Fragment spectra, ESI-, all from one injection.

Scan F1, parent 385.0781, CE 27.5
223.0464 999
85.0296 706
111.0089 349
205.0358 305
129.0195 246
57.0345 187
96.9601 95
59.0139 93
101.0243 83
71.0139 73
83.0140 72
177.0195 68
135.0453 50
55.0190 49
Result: Ion C16H17O11-, likely [M-H]- of C16H18O11; structure open. Class: Organooxygen compounds. (p = 1.00).
Chance of each structure for C16H18O11 [M-H]-: COC(C(O)C(=O)O)C(O)C(OC(=O)C=Cc1ccc(O)c(O)c1)C(=O)O (in silico), p=0.13 | other, p=0.87
Fragment ions: 223.0464 C7H11O8- (C9H6O3 lost) | 205.0358 C7H9O7- (C9H8O4 lost) | 177.0195 C9H5O4- | 135.0453 C8H7O2- | 129.0195 C5H5O4- | 111.0089 C5H3O3- | 101.0243 C4H5O3- | 85.0296 C4H5O2- | 83.0140 C4H3O2- | 71.0139 C3H3O2- | 59.0139 C2H3O2- | 57.0345 C3H5O- | 55.0190 C3H3O-

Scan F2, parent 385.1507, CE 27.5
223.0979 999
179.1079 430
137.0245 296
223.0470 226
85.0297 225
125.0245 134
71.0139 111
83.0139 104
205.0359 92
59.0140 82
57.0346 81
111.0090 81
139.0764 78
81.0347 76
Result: Ion C18H25O9-, likely [M-H]- of C18H26O9; structure open. (p = 0.98).
Fragment ions: 223.0979 C12H15O4- (C6H10O5 lost) | 223.0470 C7H11O8- (C11H14O lost) | 205.0359 C7H9O7- (C11H16O2 lost) | 179.1079 C11H15O2- | 139.0764 C8H11O2- | 137.0245 C7H5O3- | 125.0245 C6H5O3- | 111.0090 C5H3O3- | 85.0297 C4H5O2- | 83.0139 C4H3O2- | 81.0347 C5H5O- | 71.0139 C3H3O2- | 59.0140 C2H3O2- | 57.0346 C3H5O-

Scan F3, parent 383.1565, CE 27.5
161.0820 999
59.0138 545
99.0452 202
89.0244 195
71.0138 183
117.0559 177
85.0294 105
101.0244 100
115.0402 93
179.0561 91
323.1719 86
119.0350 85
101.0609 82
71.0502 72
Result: Ion formula C15H27O11-; adduct and structure open. (p = 0.98).
Fragment ions: 179.0561 C6H11O6- | 161.0820 C7H13O4- | 119.0350 C4H7O4- | 117.0559 C5H9O3- | 115.0402 C5H7O3- | 101.0609 C5H9O2- | 101.0244 C4H5O3- | 99.0452 C5H7O2- | 89.0244 C3H5O3- | 85.0294 C4H5O2- | 71.0502 C4H7O- | 71.0138 C3H3O2- | 59.0138 C2H3O2-

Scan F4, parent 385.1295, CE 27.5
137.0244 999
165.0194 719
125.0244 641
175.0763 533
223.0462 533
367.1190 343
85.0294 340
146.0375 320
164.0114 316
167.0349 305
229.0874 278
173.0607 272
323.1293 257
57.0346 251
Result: Ion C21H21O7-, likely [M-H]- of C21H22O7; structure open. (p = 0.95).
Fragment ions: 367.1190 C21H19O6- (H2O lost) | 323.1293 C20H19O4- (CH2O3 lost) | 229.0874 C14H13O3- (C7H8O4 lost) | 175.0763 C11H11O2- | 173.0607 C11H9O2- | 167.0349 C8H7O4- | 165.0194 C8H5O4- | 146.0375 C9H6O2-• | 137.0244 C7H5O3- | 125.0244 C6H5O3- | 85.0294 C4H5O2- | 57.0346 C3H5O-

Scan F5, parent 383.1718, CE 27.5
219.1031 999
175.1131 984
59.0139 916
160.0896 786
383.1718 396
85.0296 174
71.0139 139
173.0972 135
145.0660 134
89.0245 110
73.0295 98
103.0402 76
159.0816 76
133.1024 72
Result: Ion C19H27O8-, likely [M-H]- of C19H28O8; structure open. (p = 0.99).
Fragment ions: 383.1718 C19H27O8- (precursor) | 219.1031 C13H15O3- (C6H12O5 lost) | 175.1131 C12H15O- | 173.0972 C12H13O- | 160.0896 C11H12O-• | 159.0816 C11H11O- | 145.0660 C10H9O- | 133.1024 C10H13- | 103.0402 C4H7O3- | 89.0245 C3H5O3- | 85.0296 C4H5O2- | 73.0295 C3H5O2- | 71.0139 C3H3O2- | 59.0139 C2H3O2-

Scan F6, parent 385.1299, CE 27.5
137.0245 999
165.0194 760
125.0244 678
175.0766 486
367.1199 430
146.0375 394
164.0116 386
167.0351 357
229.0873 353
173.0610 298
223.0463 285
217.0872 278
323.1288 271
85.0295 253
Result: Ion C21H21O7-, likely [M-H]- of C21H22O7; structure open. (p = 0.96).
Fragment ions: 367.1199 C21H19O6- (H2O lost) | 323.1288 C20H19O4- (CH2O3 lost) | 229.0873 C14H13O3- (C7H8O4 lost) | 217.0872 C13H13O3- (C8H8O4 lost) | 175.0766 C11H11O2- | 173.0610 C11H9O2- | 167.0351 C8H7O4- | 165.0194 C8H5O4- | 146.0375 C9H6O2-• | 137.0245 C7H5O3- | 125.0244 C6H5O3- | 85.0295 C4H5O2-

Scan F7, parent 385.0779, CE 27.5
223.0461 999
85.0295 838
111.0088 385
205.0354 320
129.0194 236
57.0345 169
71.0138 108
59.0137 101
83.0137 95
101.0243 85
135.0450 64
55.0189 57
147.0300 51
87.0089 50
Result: Ion C16H17O11-, likely [M-H]- of C16H18O11; structure open. (p = 1.00).
Chance of each structure for C16H18O11 [M-H]-: COC(C(O)C(=O)O)C(O)C(OC(=O)C=Cc1ccc(O)c(O)c1)C(=O)O (in silico), p=0.13 | other, p=0.87
Fragment ions: 223.0461 C7H11O8- (C9H6O3 lost) | 205.0354 C7H9O7- (C9H8O4 lost) | 147.0300 C5H7O5- | 135.0450 C8H7O2- | 129.0194 C5H5O4- | 111.0088 C5H3O3- | 101.0243 C4H5O3- | 87.0089 C3H3O3- | 85.0295 C4H5O2- | 83.0137 C4H3O2- | 71.0138 C3H3O2- | 59.0137 C2H3O2- | 57.0345 C3H5O- | 55.0189 C3H3O-

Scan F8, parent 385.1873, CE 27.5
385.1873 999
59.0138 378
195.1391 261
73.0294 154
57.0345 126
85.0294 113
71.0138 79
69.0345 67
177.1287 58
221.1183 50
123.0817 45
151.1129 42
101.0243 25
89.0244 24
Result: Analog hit: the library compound | CC(CCC1C(C(=O)O)=CC(=O)CC1(C)C)OC1OC(CO)C(O)C(O)C1O | [M-H]- | delta -15.9949 | -O. That gives C19H30O8 ([M-H]-). The formula is firmer than the structure. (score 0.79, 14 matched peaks).
Fragment ions: 385.1873 C19H29O8- (precursor) | 221.1183 C13H17O3- (C6H12O5 lost) | 195.1391 C12H19O2- (C7H10O6 lost) | 177.1287 C12H17O- | 123.0817 C8H11O- | 101.0243 C4H5O3- | 89.0244 C3H5O3- | 85.0294 C4H5O2- | 73.0294 C3H5O2- | 71.0138 C3H3O2- | 69.0345 C4H5O- | 59.0138 C2H3O2- | 57.0345 C3H5O-

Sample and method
Source given for the study: Cercis glabra
Acquired on: Q Exactive
Title: Reference metabolome of Cercis glabra, several tissues, redundant spectra removed
